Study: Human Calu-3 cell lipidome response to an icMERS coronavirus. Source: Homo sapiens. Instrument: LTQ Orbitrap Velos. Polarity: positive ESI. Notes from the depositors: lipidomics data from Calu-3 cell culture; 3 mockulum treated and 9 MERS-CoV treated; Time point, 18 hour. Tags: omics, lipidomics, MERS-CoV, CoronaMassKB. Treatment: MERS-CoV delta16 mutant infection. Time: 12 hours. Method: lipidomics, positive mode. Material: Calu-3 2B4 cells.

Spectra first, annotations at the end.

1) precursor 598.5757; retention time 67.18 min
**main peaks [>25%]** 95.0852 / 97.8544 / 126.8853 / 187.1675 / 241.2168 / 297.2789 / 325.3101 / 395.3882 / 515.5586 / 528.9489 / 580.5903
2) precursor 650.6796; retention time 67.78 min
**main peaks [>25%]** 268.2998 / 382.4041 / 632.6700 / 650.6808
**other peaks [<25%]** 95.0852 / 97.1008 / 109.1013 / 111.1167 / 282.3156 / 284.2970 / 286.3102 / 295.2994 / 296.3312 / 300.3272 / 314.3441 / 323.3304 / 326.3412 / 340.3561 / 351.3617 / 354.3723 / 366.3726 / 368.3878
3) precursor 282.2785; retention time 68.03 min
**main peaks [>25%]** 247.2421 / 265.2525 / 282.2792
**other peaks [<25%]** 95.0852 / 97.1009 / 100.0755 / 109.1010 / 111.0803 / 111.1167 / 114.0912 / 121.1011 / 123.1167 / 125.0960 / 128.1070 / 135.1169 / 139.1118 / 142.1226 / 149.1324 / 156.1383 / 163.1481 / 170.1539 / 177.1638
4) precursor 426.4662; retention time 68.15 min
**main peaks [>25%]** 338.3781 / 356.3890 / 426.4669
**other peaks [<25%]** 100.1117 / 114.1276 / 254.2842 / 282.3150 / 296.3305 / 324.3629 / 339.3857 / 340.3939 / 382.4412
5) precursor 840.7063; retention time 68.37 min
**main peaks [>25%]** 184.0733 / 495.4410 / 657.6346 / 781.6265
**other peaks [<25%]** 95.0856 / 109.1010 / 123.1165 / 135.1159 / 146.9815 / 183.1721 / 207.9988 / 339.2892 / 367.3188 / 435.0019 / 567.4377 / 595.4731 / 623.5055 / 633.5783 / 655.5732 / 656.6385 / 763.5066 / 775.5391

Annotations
1 (598.5757): Ion formula C37H76NO4+; adduct and structure open.
2 (650.6796): Ion C43H88NO2+, likely [M+H]+ of C43H87NO2; structure open.
3 (282.2785): [M+H]+ of FA 18:1 amide, C18H35NO; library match, given at the level the spectrum supports. Double-bond position and branching are not determined. (fatty acid amide)
4 (426.4662): Ion formula C28H60NO+; adduct and structure open. Class: Organonitrogen compounds.
5 (840.7063): Peaks explained: 657.6346 C48H81+, 495.4410 C31H59O4+, 95.0856 C7H11+. [M+NH4]+ of TG 50:6, C53H90O6 (rule-based lipid annotation). Sum composition; the individual chains are not resolved.
